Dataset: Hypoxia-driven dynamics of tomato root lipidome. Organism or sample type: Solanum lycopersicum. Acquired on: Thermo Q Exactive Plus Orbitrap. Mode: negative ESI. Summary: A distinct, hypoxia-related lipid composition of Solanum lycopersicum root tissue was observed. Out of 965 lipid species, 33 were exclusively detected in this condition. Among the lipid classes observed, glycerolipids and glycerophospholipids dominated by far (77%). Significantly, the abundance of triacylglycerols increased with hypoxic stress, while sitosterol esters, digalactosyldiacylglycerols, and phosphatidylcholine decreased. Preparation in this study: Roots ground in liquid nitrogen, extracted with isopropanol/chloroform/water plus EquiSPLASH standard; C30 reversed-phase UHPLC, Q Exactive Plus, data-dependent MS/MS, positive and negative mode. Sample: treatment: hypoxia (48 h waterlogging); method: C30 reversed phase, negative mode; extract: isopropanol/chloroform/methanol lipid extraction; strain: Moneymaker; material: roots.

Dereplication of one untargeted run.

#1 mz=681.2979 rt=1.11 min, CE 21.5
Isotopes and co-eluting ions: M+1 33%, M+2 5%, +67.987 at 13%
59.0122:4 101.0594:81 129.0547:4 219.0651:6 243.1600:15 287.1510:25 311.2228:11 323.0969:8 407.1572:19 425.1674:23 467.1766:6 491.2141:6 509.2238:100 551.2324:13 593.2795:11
Likely formula C29H48O15 ([M+HCOO]-, ion C30H49O17-). Estimated probability 0.98.
Fragment ions: 129.0547 C6H9O3-; 243.1600 C13H23O4-; 311.2228 C18H31O4-; 425.1674 C17H29O12-; 467.1766 C19H31O13-; 491.2141 C22H35O12-; 509.2238 C22H37O13-
Structure candidates for C29H48O15 [M+HCOO]-, most likely first: CCC(C)C(=O)OC1C(CO)OC(OC2(CO)OC(COC(C)=O)C(O)C2O)C(OC(=O)C(C)CC)C1OC(=O)C(C)CC: 0.07; CCCCC(=O)OC1C(CO)OC(OC2(CO)OC(CO)C(OC(C)=O)C2O)C(OC(=O)CCCC)C1OC(=O)CCCC: 0.05; CCC(C)C(=O)OC1C(COC(C)=O)OC(OC2(CO)OC(CO)C(O)C2O)C(OC(=O)C(C)CC)C1OC(=O)C(C)CC (in silico): 0.03; none of these: 0.85

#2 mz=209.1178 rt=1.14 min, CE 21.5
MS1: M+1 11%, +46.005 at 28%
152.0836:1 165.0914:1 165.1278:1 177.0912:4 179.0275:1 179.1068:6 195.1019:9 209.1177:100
Ion formula C12H17O3-; adduct and structure open. May be an in-source fragment. Estimated probability 0.91.
Fragment ions: 165.0914 C10H13O2- (C2H4O lost); 165.1278 C11H17O- (CO2 lost); 177.0912 C11H13O2- (CH4O lost); 179.1068 C11H15O2- (CH2O lost); 195.1019 C11H15O3- (CH2 lost); 209.1177 C12H17O3- precursor

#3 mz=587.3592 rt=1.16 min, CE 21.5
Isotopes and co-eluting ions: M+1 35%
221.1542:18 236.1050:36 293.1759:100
Tentative composition C34H51O8-. Estimated probability 0.77.
Fragment ions: 221.1542 C14H21O2-; 236.1050 C13H16O4-•; 293.1759 C17H25O4-

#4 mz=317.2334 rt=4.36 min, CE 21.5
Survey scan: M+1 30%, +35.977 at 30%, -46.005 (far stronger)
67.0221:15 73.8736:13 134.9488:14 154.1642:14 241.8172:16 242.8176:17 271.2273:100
Ion formula C17H33O5-; adduct and structure open. Likely class: Fatty Acyls. Estimated probability 0.98.
Fragment ions: 271.2273 C16H31O3- (CH2O2 lost)

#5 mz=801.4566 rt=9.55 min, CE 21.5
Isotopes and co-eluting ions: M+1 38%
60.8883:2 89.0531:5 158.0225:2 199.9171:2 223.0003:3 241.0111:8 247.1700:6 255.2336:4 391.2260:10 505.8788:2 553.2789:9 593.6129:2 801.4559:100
Level 3: PI 16:0_16:4 | C41H71O13P | [M-H]-.
Fragment ions: 158.0225 C6H6O5-•; 223.0003 C6H8O7P-; 241.0111 C6H10O8P-; 247.1700 C16H23O2-; 255.2336 C16H31O2-; 391.2260 C19H36O6P-; 553.2789 C25H46O11P-; 801.4559 C41H70O13P- precursor

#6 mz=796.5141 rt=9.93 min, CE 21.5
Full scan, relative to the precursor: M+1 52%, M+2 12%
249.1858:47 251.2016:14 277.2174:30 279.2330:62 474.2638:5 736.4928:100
PC 16:3_18:2, C42H74NO8P, [M+HCOO]-; phosphatidylcholine by its class-specific fragments.
Fragment ions: 249.1858 C16H25O2-; 251.2016 C16H27O2-; 277.2174 C18H29O2-; 279.2330 C18H31O2-; 474.2638 C23H41NO7P-; 736.4928 C41H71NO8P- (C2H4O2 lost)

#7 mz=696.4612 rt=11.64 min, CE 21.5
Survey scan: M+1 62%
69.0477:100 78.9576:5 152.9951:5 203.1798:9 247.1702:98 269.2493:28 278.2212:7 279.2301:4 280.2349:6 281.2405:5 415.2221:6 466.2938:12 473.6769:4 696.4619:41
phosphatidylethanolamine; PE 16:4_17:0; C38H68NO8P; [M-H]-.
Fragment ions: 152.9951 C3H6O5P-; 203.1798 C15H23-; 247.1702 C16H23O2-; 269.2493 C17H33O2-; 466.2938 C22H45NO7P-; 696.4619 C38H67NO8P- precursor

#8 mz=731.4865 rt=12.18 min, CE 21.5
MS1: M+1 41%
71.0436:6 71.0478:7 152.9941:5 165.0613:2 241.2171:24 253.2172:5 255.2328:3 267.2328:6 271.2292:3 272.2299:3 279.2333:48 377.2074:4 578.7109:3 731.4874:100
Likely formula C39H73O10P ([M-H]-, ion C39H72O10P-). Likely class: Glycerophospholipids. Estimated probability 0.93.
Fragment ions: 241.2171 C15H29O2-; 253.2172 C16H29O2-; 255.2328 C16H31O2-; 267.2328 C17H31O2-; 279.2333 C18H31O2-; 731.4874 C39H72O10P- precursor

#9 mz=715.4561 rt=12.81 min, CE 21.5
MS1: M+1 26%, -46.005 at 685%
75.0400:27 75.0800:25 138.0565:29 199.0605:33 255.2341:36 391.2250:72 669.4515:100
Ion formula C38H68O10P-; adduct and structure open. Likely class: Glycerophospholipids. Estimated probability 0.99.
Fragment ions: 199.0605 C9H11O5-; 391.2250 C19H36O6P-; 669.4515 C37H66O8P- (CH2O2 lost)

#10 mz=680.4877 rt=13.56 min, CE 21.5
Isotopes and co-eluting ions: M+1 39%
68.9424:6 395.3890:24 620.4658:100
Ion formula C35H71NO9P-; adduct and structure open. Estimated probability 0.96.
Fragment ions: 395.3890 C26H51O2-; 620.4658 C33H67NO7P- (C2H4O2 lost)

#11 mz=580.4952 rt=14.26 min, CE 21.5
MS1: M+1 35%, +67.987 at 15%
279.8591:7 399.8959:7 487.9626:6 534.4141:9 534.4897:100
Ion formula C35H66NO5-; adduct and structure open. Estimated probability 0.94.
Fragment ions: 534.4897 C34H64NO3- (CH2O2 lost)

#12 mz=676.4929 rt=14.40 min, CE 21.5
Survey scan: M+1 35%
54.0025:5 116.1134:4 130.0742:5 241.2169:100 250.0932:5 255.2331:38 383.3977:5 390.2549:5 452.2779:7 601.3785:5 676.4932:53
Ion formula C36H71NO8P-; adduct and structure open. Likely class: Glycerophospholipids. Estimated probability 1.00.
Fragment ions: 241.2169 C15H29O2-; 255.2331 C16H31O2-; 452.2779 C21H43NO7P-; 676.4932 C36H71NO8P- precursor

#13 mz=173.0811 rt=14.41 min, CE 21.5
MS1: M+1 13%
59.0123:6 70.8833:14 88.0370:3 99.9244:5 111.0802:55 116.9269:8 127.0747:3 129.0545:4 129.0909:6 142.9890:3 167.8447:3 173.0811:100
Unknown.

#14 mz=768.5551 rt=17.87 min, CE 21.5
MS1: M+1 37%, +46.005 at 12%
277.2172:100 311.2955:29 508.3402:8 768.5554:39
Likely formula C43H80NO8P ([M-H]-, ion C43H79NO8P-). Likely class: Glycerophospholipids. Estimated probability 1.00.
Fragment ions: 277.2172 C18H29O2-; 311.2955 C20H39O2-; 508.3402 C25H51NO7P-; 768.5554 C43H79NO8P- precursor

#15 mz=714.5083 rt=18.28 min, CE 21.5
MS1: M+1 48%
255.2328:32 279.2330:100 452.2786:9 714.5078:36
Ion formula C39H73NO8P-; adduct and structure open. Likely class: Glycerophospholipids. Estimated probability 1.00.
Fragment ions: 255.2328 C16H31O2-; 279.2330 C18H31O2-; 452.2786 C21H43NO7P-; 714.5078 C39H73NO8P- precursor

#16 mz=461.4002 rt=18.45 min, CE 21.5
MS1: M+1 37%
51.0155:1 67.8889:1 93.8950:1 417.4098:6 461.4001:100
Ion formula C30H53O3-; adduct and structure open. Estimated probability 0.94.
Fragment ions: 417.4098 C29H53O- (CO2 lost); 461.4001 C30H53O3- precursor

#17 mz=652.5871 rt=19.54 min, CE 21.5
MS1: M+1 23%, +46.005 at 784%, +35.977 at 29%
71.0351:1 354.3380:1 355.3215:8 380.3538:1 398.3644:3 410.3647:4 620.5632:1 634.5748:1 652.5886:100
Ion formula C40H78NO5-; adduct and structure open. Likely class: Sphingolipids. Estimated probability 0.99.
Fragment ions: 354.3380 C22H44NO2-; 355.3215 C22H43O3-; 380.3538 C24H46NO2-; 398.3644 C24H48NO3-; 410.3647 C25H48NO3-; 620.5632 C39H74NO4- (CH4O lost); 652.5886 C40H78NO5- precursor

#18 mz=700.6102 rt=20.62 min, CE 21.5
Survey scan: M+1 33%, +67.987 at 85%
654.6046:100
Ion formula C41H82NO7-; adduct and structure open. Estimated probability 0.98.
Fragment ions: 654.6046 C40H80NO5- (CH2O2 lost)

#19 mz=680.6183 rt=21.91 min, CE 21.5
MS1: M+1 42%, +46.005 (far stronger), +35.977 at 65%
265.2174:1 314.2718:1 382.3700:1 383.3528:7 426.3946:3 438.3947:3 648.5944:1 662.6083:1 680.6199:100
Ion formula C42H82NO5-; adduct and structure open. Estimated probability 0.98.
Fragment ions: 265.2174 C17H29O2-; 382.3700 C24H48NO2-; 383.3528 C24H47O3-; 426.3946 C26H52NO3-; 438.3947 C27H52NO3-; 648.5944 C41H78NO4- (CH4O lost); 662.6083 C42H80NO4- (H2O lost); 680.6199 C42H82NO5- precursor

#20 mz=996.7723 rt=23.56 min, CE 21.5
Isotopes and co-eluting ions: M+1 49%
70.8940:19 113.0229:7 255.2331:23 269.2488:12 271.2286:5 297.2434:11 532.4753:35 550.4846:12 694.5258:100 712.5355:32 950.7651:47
Ion formula C57H106NO12-; adduct and structure open. Likely class: Sphingolipids. Estimated probability 0.91.
Fragment ions: 255.2331 C16H31O2-; 269.2488 C17H33O2-; 271.2286 C16H31O3-; 297.2434 C18H33O3-; 550.4846 C34H64NO4-; 694.5258 C40H72NO8-; 712.5355 C40H74NO9-; 950.7651 C56H104NO10- (CH2O2 lost)

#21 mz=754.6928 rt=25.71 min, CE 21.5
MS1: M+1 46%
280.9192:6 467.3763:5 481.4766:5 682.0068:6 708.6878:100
Ion formula C46H92NO6-; adduct and structure open. Likely class: Sphingolipids. Estimated probability 0.92.
Fragment ions: 708.6878 C45H90NO4- (CH2O2 lost)
